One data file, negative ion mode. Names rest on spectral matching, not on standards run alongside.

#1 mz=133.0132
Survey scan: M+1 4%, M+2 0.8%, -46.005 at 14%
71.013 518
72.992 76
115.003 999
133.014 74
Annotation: Ion formula C4H5O5-; adduct and structure open. RT 836 s. Energy setting: 30.
Peaks: 133.014 = precursor; 115.003 = C4H3O4-; 72.992 = C2HO3-; 71.013 = C3H3O2-

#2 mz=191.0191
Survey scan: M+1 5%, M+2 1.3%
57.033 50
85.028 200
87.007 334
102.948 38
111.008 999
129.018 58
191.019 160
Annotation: C6H8O7, seen as [M-H]-. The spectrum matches Citric acid, O=C(O)CC(O)(CC(=O)O)C(=O)O (MSI level 2). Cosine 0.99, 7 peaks. RT 838 s. Energy setting: 30.
Peaks: 191.019 = precursor; 129.018 = C5H5O4-; 111.008 = C5H3O3-; 87.007 = C3H3O3-; 85.028 = C4H5O2-; 57.033 = C3H5O-

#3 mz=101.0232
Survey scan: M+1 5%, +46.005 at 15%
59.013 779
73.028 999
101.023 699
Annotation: Ion formula C4H5O3-; adduct and structure open. RT 838 s. Energy setting: 30.
Peaks: 101.023 = precursor; 73.028 = C3H5O2-; 59.013 = C2H3O2-

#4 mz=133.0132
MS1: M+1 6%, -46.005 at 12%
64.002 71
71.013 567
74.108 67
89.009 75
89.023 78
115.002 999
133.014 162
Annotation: Ion formula C4H5O5-; adduct and structure open. RT 839 s. Energy setting: 30.
Peaks: 133.014 = precursor; 115.002 = C4H3O4-; 89.023 = C3H5O3-; 71.013 = C3H3O2-

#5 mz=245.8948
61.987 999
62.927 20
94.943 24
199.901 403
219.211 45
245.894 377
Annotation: Unassigned. RT 839 s. Energy setting: 30.

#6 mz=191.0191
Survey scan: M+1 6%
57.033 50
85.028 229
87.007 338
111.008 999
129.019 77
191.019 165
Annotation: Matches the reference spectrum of Citric acid. Formula C6H8O7, ion [M-H]-, structure O=C(O)CC(O)(CC(=O)O)C(=O)O. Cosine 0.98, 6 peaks. RT 841 s. Energy setting: 30.
Peaks: 191.019 = precursor; 129.019 = C5H5O4-; 111.008 = C5H3O3-; 87.007 = C3H3O3-; 85.028 = C4H5O2-; 57.033 = C3H5O-

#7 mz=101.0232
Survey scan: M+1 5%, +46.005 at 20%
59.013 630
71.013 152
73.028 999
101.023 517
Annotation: Ion formula C4H5O3-; adduct and structure open. RT 842 s. Energy setting: 30.
Peaks: 101.023 = precursor; 73.028 = C3H5O2-; 71.013 = C3H3O2-; 59.013 = C2H3O2-

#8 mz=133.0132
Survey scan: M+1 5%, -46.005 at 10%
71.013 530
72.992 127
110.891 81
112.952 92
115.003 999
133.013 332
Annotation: Ion formula C4H5O5-; adduct and structure open. RT 842 s. Energy setting: 30.
Peaks: 133.013 = precursor; 115.003 = C4H3O4-; 72.992 = C2HO3-; 71.013 = C3H3O2-

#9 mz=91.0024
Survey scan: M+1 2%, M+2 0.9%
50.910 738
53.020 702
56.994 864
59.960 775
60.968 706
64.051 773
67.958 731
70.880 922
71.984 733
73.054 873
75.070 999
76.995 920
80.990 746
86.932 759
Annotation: Unknown. RT 843 s. Energy setting: 30.

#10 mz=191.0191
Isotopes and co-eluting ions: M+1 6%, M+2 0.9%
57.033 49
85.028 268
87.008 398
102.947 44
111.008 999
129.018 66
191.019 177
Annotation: Putatively Citric acid (C6H8O7, [M-H]-): O=C(O)CC(O)(CC(=O)O)C(=O)O Stereochemistry is not determined. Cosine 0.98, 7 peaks. RT 844 s. Energy setting: 30.
Peaks: 191.019 = precursor; 129.018 = C5H5O4-; 111.008 = C5H3O3-; 87.008 = C3H3O3-; 85.028 = C4H5O2-; 57.033 = C3H5O-

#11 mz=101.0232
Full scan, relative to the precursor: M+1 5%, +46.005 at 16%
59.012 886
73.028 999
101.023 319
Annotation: Ion formula C4H5O3-; adduct and structure open. RT 845 s. Energy setting: 30.
Peaks: 101.023 = precursor; 73.028 = C3H5O2-; 59.012 = C2H3O2-

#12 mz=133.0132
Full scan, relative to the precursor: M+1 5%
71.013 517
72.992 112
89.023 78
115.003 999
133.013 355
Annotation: Ion formula C4H5O5-; adduct and structure open. RT 845 s. Energy setting: 30.
Peaks: 133.013 = precursor; 115.003 = C4H3O4-; 89.023 = C3H5O3-; 72.992 = C2HO3-; 71.013 = C3H3O2-

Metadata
Species: Arabidopsis thaliana
Mass spectrometer: Thermo Q Exactive HF hybrid Orbitrap
Preparation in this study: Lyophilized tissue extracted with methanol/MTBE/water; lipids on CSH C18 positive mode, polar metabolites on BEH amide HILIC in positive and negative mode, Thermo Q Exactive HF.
Method: HILIC amide, negative mode
Material: plant tissue
Dataset: Arabidopsis Nit1 knockout metabolomics
